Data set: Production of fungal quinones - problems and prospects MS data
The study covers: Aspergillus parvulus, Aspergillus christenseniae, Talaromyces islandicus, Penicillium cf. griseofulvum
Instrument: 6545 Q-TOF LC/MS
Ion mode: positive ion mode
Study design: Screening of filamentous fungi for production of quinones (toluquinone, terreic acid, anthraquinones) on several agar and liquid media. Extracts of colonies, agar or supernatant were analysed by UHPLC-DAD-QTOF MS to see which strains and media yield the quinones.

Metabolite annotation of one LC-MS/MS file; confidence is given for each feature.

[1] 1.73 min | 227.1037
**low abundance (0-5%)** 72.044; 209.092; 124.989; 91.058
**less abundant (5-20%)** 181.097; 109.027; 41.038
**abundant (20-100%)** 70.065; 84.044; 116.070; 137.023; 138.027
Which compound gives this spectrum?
[M+H]+ of C10H14N2O4. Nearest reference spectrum PyroGlu-Pro, O=C1CCC(C(=O)N2CCCC2C(=O)O)N1; the fit is partial, so an isomer is as likely. Belongs to Organic acids and derivatives / Carboxylic acids and derivatives.
Assigned peaks: m/z 209.092 C10H13N2O3+ (loss of H2O) | m/z 181.097 C9H13N2O2+ (loss of CH2O2) | m/z 116.070 C5H10NO2+ | m/z 84.044 C4H6NO+ | m/z 70.065 C4H8N+

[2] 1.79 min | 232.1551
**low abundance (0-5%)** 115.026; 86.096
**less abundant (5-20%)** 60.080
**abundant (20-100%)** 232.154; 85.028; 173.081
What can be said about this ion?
Lipid: CAR 4:0 (C11H21NO4, [M+H]+).
Assigned peaks: m/z 232.154 precursor | m/z 173.081 C8H13O4+ (loss of C3H9N) | m/z 86.096 C5H12N+ | m/z 85.028 C4H5O2+ | m/z 60.080 C3H10N+

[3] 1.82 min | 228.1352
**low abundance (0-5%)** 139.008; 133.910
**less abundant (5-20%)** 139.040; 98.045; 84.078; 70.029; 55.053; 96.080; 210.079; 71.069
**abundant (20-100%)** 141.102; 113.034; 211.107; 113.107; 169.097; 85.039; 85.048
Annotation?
Likely formula C10H17N3O3 ([M+H]+, ion C10H18N3O3+). Likely class: Carboxylic acids and derivatives. Confidence 0.86.
Assigned peaks: m/z 211.107 C10H15N2O3+ (loss of NH3) | m/z 169.097 C8H13N2O2+ (loss of C2H5NO) | m/z 141.102 C7H13N2O+ (loss of C3H5NO2) | m/z 113.107 C6H13N2+ | m/z 113.034 C4H5N2O2+ | m/z 96.080 C6H10N+ | m/z 85.039 C3H5N2O+ | m/z 70.029 C3H4NO+ | m/z 55.053 C4H7+
Ranked candidates for C10H17N3O3 [M+H]+: Cordycedipeptide A, CCC(C)C1NC(=O)C(CC(N)=O)NC1=O 0.39 | CC(C)CC1NC(=O)C(CC(N)=O)NC1=O 0.20 | not listed 0.41

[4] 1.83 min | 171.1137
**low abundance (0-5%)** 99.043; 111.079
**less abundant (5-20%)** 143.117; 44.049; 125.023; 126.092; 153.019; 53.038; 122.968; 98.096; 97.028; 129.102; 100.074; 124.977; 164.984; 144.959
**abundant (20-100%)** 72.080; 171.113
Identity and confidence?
Likely formula C8H14N2O2 ([M+H]+, ion C8H15N2O2+). Likely class: Carboxylic acids and derivatives. Confidence 0.91.
Assigned peaks: m/z 171.113 precursor | m/z 143.117 C7H15N2O+ (loss of CO) | m/z 129.102 C6H13N2O+ (loss of C2H2O) | m/z 111.079 C7H11O+ (loss of CH4N2O) | m/z 100.074 C5H10NO+ (loss of C3H5NO) | m/z 99.043 C5H7O2+ (loss of C3H8N2) | m/z 98.096 C6H12N+ (loss of C2H3NO2) | m/z 97.028 C5H5O2+ (loss of C3H10N2) | m/z 72.080 C4H10N+ (loss of C4H5NO2) | m/z 53.038 C4H5+ | m/z 44.049 C2H6N+
Ranked candidates for C8H14N2O2 [M+H]+: 2-methyl-5-propan-2-yl-2,5-dihydropyrazine-3,6-diol, CC1N=C(O)C(C(C)C)N=C1O 0.15 | not listed 0.85

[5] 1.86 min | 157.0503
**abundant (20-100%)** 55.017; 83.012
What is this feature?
Likely formula C7H8O4 ([M+H]+, ion C7H9O4+). Confidence 0.89.
Assigned peaks: m/z 83.012 C4H3O2+ (loss of C3H6O2) | m/z 55.017 C3H3O+

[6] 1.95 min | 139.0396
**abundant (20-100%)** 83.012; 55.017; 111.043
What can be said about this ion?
Ion formula C7H7O3+; adduct and structure open. Confidence 0.99.
Assigned peaks: m/z 111.043 C6H7O2+ (loss of CO) | m/z 83.012 C4H3O2+ (loss of C3H4O) | m/z 55.017 C3H3O+ (loss of C4H4O2)

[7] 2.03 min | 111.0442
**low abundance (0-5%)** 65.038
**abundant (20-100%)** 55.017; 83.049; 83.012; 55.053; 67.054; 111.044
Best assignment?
Ion formula probably C6H7O2+. Confidence 0.89.
Assigned peaks: m/z 111.044 precursor | m/z 83.049 C5H7O+ (loss of CO) | m/z 83.012 C4H3O2+ (loss of C2H4) | m/z 67.054 C5H7+ (loss of CO2) | m/z 65.038 C5H5+ (loss of CH2O2) | m/z 55.053 C4H7+ (loss of C2O2) | m/z 55.017 C3H3O+ (loss of C3H4O)

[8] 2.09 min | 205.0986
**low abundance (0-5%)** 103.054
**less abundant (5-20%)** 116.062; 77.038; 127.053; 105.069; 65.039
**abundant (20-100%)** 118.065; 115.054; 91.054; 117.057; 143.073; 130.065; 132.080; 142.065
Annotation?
Neutral formula C11H12N2O2 ([M+H]+); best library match Tryptophan, SMILES NC(Cc1c[nH]c2ccccc12)C(=O)O. Belongs to Organoheterocyclic compounds > Indoles and derivatives.
Assigned peaks: m/z 143.073 C10H9N+• | m/z 142.065 C10H8N+ (loss of CH5NO2) | m/z 132.080 C9H10N+ from *Cc1c[nH]c2ccccc12 | m/z 130.065 C9H8N+ indolylmethyl (quinolinium) | m/z 127.053 C10H7+ (loss of CH6N2O2) | m/z 118.065 C8H8N+ from *c1c[nH]c2ccccc12 | m/z 117.057 C8H7N+• | m/z 116.062 C9H8+• | m/z 115.054 C9H7+ (loss of C2H6N2O2) | m/z 105.069 C8H9+ | m/z 103.054 C8H7+ | m/z 91.054 C7H7+ | m/z 77.038 C6H5+ phenyl | m/z 65.039 C5H5+

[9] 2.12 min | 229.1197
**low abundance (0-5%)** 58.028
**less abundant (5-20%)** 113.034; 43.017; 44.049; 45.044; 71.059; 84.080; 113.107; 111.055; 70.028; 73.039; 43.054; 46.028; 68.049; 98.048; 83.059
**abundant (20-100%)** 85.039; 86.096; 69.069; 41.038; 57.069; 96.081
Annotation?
Likely formula C10H16N2O4 ([M+H]+, ion C10H17N2O4+). Likely class: Carboxylic acids and derivatives. Confidence 0.97.
Assigned peaks: m/z 113.107 C6H13N2+ | m/z 113.034 C4H5N2O2+ | m/z 111.055 C5H7N2O+ | m/z 96.081 C6H10N+ | m/z 86.096 C5H12N+ | m/z 85.039 C3H5N2O+ | m/z 84.080 C5H10N+ | m/z 83.059 C4H7N2+ | m/z 73.039 C2H5N2O+ | m/z 71.059 C3H7N2+ | m/z 70.028 C3H4NO+ | m/z 69.069 C5H9+ | m/z 68.049 C4H6N+ | m/z 58.028 C2H4NO+ | m/z 57.069 C4H9+ | m/z 46.028 CH4NO+ | m/z 44.049 C2H6N+ | m/z 43.054 C3H7+ | m/z 43.017 C2H3O+ | m/z 41.038 C3H5+
Ranked candidates for C10H16N2O4 [M+H]+: CC(C)CC1NC(=O)C(CC(=O)O)NC1=O 0.14 | not listed 0.86

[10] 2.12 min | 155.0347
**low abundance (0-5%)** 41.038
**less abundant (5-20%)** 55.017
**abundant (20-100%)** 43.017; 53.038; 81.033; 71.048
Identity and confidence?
Likely formula C7H6O4 ([M+H]+, ion C7H7O4+). Confidence 0.96.
Assigned peaks: m/z 81.033 C5H5O+ (loss of C2H2O3) | m/z 71.048 C4H7O+ (loss of C3O3) | m/z 55.017 C3H3O+ | m/z 53.038 C4H5+ | m/z 43.017 C2H3O+ | m/z 41.038 C3H5+
Ranked candidates for C7H6O4 [M+H]+: Terreic acid, CC1=C(O)C(=O)C2OC2C1=O 0.07 | patulin, O=C1C=C2C(=CCOC2O)O1 0.05 | not listed 0.88

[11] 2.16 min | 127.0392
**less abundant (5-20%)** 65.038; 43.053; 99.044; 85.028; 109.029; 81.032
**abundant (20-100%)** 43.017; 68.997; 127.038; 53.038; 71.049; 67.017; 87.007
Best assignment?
Ion formula C6H7O3+; adduct and structure open. Likely class: Pyrans. Confidence 0.99.
Assigned peaks: m/z 127.038 precursor | m/z 109.029 C6H5O2+ (loss of H2O) | m/z 99.044 C5H7O2+ (loss of CO) | m/z 87.007 C3H3O3+ (loss of C3H4) | m/z 85.028 C4H5O2+ (loss of C2H2O) | m/z 81.032 C5H5O+ (loss of CH2O2) | m/z 71.049 C4H7O+ (loss of C2O2) | m/z 68.997 C3HO2+ (loss of C3H6O) | m/z 67.017 C4H3O+ (loss of C2H4O2) | m/z 65.038 C5H5+ (loss of CH2O3) | m/z 53.038 C4H5+ (loss of C2H2O3) | m/z 43.053 C3H7+ (loss of C3O3) | m/z 43.017 C2H3O+ (loss of C4H4O2)

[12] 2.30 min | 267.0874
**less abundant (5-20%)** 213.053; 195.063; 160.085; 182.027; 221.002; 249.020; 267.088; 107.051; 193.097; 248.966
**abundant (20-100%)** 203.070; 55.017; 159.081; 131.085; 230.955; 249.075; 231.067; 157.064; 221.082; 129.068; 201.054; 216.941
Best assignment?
Ion formula C13H15O6+; adduct and structure open. Confidence 0.97.
Assigned peaks: m/z 267.088 precursor | m/z 249.075 C13H13O5+ (loss of H2O) | m/z 213.053 C13H9O3+ (loss of 3 H2O) | m/z 203.070 C12H11O3+ (loss of CH2O2 + H2O) | m/z 201.054 C12H9O3+ (loss of CH6O3) | m/z 195.063 C10H11O4+ (loss of C3H4O2) | m/z 159.081 C11H11O+ | m/z 157.064 C11H9O+ | m/z 131.085 C10H11+ | m/z 129.068 C10H9+ | m/z 55.017 C3H3O+

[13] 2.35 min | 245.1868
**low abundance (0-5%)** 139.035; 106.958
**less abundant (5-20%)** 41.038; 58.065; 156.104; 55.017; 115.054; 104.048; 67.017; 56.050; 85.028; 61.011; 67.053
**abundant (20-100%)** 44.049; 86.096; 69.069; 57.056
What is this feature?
Likely formula C12H24N2O3 ([M+H]+, ion C12H25N2O3+). Likely class: Carboxylic acids and derivatives. Confidence 0.97.
Assigned peaks: m/z 115.054 C9H7+ | m/z 104.048 C7H6N+ | m/z 86.096 C5H12N+ | m/z 85.028 C4H5O2+ | m/z 69.069 C5H9+ | m/z 67.053 C5H7+ | m/z 67.017 C4H3O+ | m/z 58.065 C3H8N+ | m/z 56.050 C3H6N+ | m/z 55.017 C3H3O+ | m/z 44.049 C2H6N+ | m/z 41.038 C3H5+

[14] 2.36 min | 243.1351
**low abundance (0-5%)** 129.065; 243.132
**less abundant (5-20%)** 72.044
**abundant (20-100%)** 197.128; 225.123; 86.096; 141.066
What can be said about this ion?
Likely formula C11H18N2O4 ([M+H]+, ion C11H19N2O4+). Likely class: Carboxylic acids and derivatives. Confidence 0.81.
Assigned peaks: m/z 243.132 precursor | m/z 225.123 C11H17N2O3+ (loss of H2O) | m/z 197.128 C10H17N2O2+ (loss of CH2O2) | m/z 141.066 C6H9N2O2+ | m/z 129.065 C5H9N2O2+ | m/z 86.096 C5H12N+ | m/z 72.044 C3H6NO+
Ranked candidates for C11H18N2O4 [M+H]+: 3-(5-butan-2-yl-3,6-dioxopiperazin-2-yl)propanoic acid, CCC(C)C1NC(=O)C(CCC(=O)O)NC1=O 0.07 | PyroglutamylIsoleucine, CCC(C)C(NC(=O)C1CCC(=O)N1)C(=O)O 0.06 | Pyroglutamylleucine, CC(C)CC(NC(=O)C1CCC(=O)N1)C(=O)O 0.05 | not listed 0.82

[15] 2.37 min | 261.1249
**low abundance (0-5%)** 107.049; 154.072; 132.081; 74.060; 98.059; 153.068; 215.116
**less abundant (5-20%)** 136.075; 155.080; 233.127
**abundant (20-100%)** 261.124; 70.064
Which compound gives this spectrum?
Tentative: cyclo(tyrosyl-prolyl) (C14H16N2O3, [M+H]+), O=C1C(Cc2ccc(O)cc2)N=C(O)C2CCCN12, or a close isomer. Class: Organic acids and derivatives / Carboxylic acids and derivatives.
Assigned peaks: m/z 261.124 precursor | m/z 233.127 C13H17N2O2+ (loss of CO) | m/z 154.072 C7H10N2O2+• | m/z 136.075 C8H10NO+ | m/z 107.049 C7H7O+ | m/z 98.059 C5H8NO+ | m/z 70.064 C4H8N+

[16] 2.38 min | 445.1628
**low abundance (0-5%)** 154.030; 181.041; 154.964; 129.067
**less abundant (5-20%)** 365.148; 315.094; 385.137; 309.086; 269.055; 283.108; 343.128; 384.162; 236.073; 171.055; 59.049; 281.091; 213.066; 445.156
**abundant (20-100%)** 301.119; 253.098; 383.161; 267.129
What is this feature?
Likely formula C17H30N2O8S ([M+Na]+, ion C17H30N2NaO8S+). Another ion of the same compound would help confirm this. Confidence 0.92.
Assigned peaks: m/z 445.156 precursor | m/z 385.137 C15H26N2NaO6S+ (loss of C2H4O2) | m/z 383.161 C16H28N2NaO5S+ (loss of CH2O3) | m/z 365.148 C16H26N2NaO4S+ (loss of CH4O4) | m/z 343.128 C13H24N2NaO5S+ | m/z 309.086 C12H18N2NaO4S+ | m/z 283.108 C11H20N2NaO3S+ | m/z 281.091 C11H18N2NaO3S+ | m/z 269.055 C9H14N2NaO4S+ | m/z 154.964 C2H3O6S+ | m/z 154.030 C5H9NNaOS+ | m/z 59.049 C3H7O+

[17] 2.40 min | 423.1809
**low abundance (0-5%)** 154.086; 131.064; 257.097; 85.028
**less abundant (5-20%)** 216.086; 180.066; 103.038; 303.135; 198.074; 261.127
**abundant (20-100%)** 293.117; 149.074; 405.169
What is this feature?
Likely formula C17H30N2O8S ([M+H]+, ion C17H31N2O8S+). Confidence 0.97.
Assigned peaks: m/z 405.169 C17H29N2O7S+ (loss of H2O) | m/z 293.117 C11H21N2O5S+ | m/z 261.127 C11H21N2O3S+ | m/z 216.086 C9H14NO5+ | m/z 198.074 C9H12NO4+ | m/z 180.066 C9H10NO3+ | m/z 154.086 C8H12NO2+ | m/z 149.074 C5H13N2OS+ | m/z 131.064 C5H11N2S+ | m/z 103.038 C4H7O3+ | m/z 85.028 C4H5O2+
Ranked candidates for C17H30N2O8S [M+H]+: CC(C)(CO)C(O)C(=O)NCCC(=O)NCCSC(=O)CC(O)CCC(=O)O 0.11 | CC(O)(CC(=O)O)CC(=O)SCCNC(=O)CCNC(=O)C(O)C(C)(C)CO (in silico) 0.05 | not listed 0.84

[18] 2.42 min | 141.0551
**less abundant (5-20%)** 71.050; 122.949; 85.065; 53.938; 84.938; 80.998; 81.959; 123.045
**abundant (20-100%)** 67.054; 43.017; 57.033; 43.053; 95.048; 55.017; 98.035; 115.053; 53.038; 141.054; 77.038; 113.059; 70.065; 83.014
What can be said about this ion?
Best formula C7H8O3 as [M+H]+; not identified further.
Assigned peaks: m/z 141.054 precursor | m/z 123.045 C7H7O2+ (loss of H2O) | m/z 113.059 C6H9O2+ (loss of CO) | m/z 95.048 C6H7O+ (loss of CH2O2) | m/z 85.065 C5H9O+ (loss of C2O2) | m/z 83.014 C4H3O2+ (loss of C3H6O) | m/z 77.038 C6H5+ (loss of CH2O2 + H2O) | m/z 71.050 C4H7O+ (loss of C3H2O2) | m/z 67.054 C5H7+ (loss of C2H2O3) | m/z 57.033 C3H5O+ (loss of C4H4O2) | m/z 55.017 C3H3O+ (loss of C4H6O2) | m/z 53.038 C4H5+ (loss of C3H4O3) | m/z 43.053 C3H7+ (loss of C4H2O3) | m/z 43.017 C2H3O+ (loss of C5H6O2)

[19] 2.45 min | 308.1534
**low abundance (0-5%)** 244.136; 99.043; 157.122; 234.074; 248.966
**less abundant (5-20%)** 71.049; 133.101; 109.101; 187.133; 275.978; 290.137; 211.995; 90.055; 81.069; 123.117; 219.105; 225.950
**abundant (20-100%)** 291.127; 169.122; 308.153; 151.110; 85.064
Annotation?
Ion formula C13H26NO5S+; adduct and structure open. Likely class: Carboxylic acids and derivatives. Confidence 1.00.
Assigned peaks: m/z 308.153 precursor | m/z 291.127 C13H23O5S+ (loss of NH3) | m/z 244.136 C12H22NO2S+ (loss of CH2O2 + H2O) | m/z 219.105 C10H19O3S+ (loss of C3H7NO2) | m/z 187.133 C10H19O3+ | m/z 169.122 C10H17O2+ | m/z 157.122 C9H17O2+ | m/z 151.110 C10H15O+ | m/z 133.101 C10H13+ | m/z 123.117 C9H15+ | m/z 109.101 C8H13+ | m/z 99.043 C5H7O2+ | m/z 90.055 C3H8NO2+ | m/z 85.064 C5H9O+ | m/z 81.069 C6H9+ | m/z 71.049 C4H7O+

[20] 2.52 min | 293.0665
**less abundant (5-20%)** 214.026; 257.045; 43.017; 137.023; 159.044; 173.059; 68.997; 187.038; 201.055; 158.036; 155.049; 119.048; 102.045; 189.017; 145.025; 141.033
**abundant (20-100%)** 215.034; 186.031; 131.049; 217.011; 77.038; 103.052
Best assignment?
Likely formula C14H12O7 ([M+H]+, ion C14H13O7+). Confidence 0.94.
Assigned peaks: m/z 257.045 C14H9O5+ (loss of 2 H2O) | m/z 215.034 C12H7O4+ (loss of C2H6O3) | m/z 201.055 C12H9O3+ (loss of C2H4O4) | m/z 187.038 C11H7O3+ | m/z 186.031 C11H6O3+• | m/z 173.059 C11H9O2+ | m/z 159.044 C10H7O2+ | m/z 155.049 C11H7O+ | m/z 137.023 C7H5O3+ | m/z 131.049 C9H7O+ | m/z 119.048 C8H7O+ | m/z 77.038 C6H5+ | m/z 68.997 C3HO2+ | m/z 43.017 C2H3O+
Ranked candidates for C14H12O7 [M+H]+: CC(=O)CC(O)c1coc2cc(O)cc(C(=O)O)c2c1=O 0.23 | 3,4,5-triacetylphthalic acid, CC(=O)c1cc(C(=O)O)c(C(=O)O)c(C(C)=O)c1C(C)=O 0.03 | not listed 0.74

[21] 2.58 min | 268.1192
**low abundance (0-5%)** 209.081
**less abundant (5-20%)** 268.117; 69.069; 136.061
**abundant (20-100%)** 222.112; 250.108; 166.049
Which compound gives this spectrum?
Likely formula C13H17NO5 ([M+H]+, ion C13H18NO5+). Confidence 0.95.
Assigned peaks: m/z 268.117 precursor | m/z 250.108 C13H16NO4+ (loss of H2O) | m/z 222.112 C12H16NO3+ (loss of CH2O2) | m/z 209.081 C11H13O4+ (loss of C2H5NO) | m/z 166.049 C8H8NO3+ | m/z 136.061 C4H10NO4+ | m/z 69.069 C5H9+

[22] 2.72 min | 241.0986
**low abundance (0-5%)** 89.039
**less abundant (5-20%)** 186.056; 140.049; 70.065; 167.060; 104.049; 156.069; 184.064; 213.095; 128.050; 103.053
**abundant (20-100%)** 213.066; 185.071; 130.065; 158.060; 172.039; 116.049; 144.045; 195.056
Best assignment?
Likely formula C14H12N2O2 ([M+H]+, ion C14H13N2O2+). Confidence 0.98.
Assigned peaks: m/z 213.066 C12H9N2O2+ (loss of C2H4) | m/z 195.056 C12H7N2O+ (loss of C2H6O) | m/z 186.056 C11H8NO2+ (loss of C3H5N) | m/z 185.071 C11H9N2O+ (loss of C3H4O) | m/z 172.039 C10H6NO2+ (loss of C4H7N) | m/z 167.060 C11H7N2+ (loss of C3H6O2) | m/z 158.060 C10H8NO+ (loss of C4H5NO) | m/z 144.045 C9H6NO+ (loss of C5H7NO) | m/z 140.049 C10H6N+ | m/z 130.065 C9H8N+ | m/z 128.050 C9H6N+ | m/z 116.049 C8H6N+ | m/z 104.049 C7H6N+ | m/z 89.039 C7H5+ | m/z 70.065 C4H8N+

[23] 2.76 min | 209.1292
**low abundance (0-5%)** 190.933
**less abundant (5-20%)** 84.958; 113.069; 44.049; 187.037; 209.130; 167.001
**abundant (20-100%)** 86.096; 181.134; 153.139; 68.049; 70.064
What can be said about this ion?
Ion formula C11H17N2O2+; adduct and structure open. Likely class: Carboxylic acids and derivatives. Confidence 1.00.
Assigned peaks: m/z 209.130 precursor | m/z 181.134 C10H17N2O+ (loss of CO) | m/z 153.139 C9H17N2+ (loss of C2O2) | m/z 113.069 C5H9N2O+ (loss of C6H8O) | m/z 86.096 C5H12N+ | m/z 70.064 C4H8N+ | m/z 68.049 C4H6N+ | m/z 44.049 C2H6N+

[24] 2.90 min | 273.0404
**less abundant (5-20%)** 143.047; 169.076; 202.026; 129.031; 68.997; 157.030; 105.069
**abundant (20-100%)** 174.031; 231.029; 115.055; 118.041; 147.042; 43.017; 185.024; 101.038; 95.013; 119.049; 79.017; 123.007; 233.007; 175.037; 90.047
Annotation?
Likely formula C14H8O6 ([M+H]+, ion C14H9O6+). Confidence 0.95.
Assigned peaks: m/z 231.029 C12H7O5+ (loss of C2H2O) | m/z 202.026 C11H6O4+• | m/z 174.031 C10H6O3+• | m/z 118.041 C8H6O+• | m/z 101.038 C8H5+ | m/z 95.013 C5H3O2+ | m/z 79.017 C5H3O+ | m/z 68.997 C3HO2+ | m/z 43.017 C2H3O+

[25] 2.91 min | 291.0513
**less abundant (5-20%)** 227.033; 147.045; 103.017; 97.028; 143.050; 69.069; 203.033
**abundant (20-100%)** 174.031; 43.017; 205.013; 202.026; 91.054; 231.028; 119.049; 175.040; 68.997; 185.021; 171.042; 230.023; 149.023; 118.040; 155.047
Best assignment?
Likely formula C14H10O7 ([M+H]+, ion C14H11O7+). Confidence 0.95.
Assigned peaks: m/z 231.028 C12H7O5+ (loss of C2H4O2) | m/z 227.033 C13H7O4+ (loss of CH2O2 + H2O) | m/z 203.033 C11H7O4+ (loss of C3H4O3) | m/z 202.026 C11H6O4+• | m/z 175.040 C10H7O3+ | m/z 174.031 C10H6O3+• | m/z 171.042 C11H7O2+ | m/z 149.023 C8H5O3+ | m/z 143.050 C10H7O+ | m/z 119.049 C8H7O+ | m/z 118.040 C8H6O+• | m/z 97.028 C5H5O2+ | m/z 91.054 C7H7+ | m/z 68.997 C3HO2+ | m/z 43.017 C2H3O+
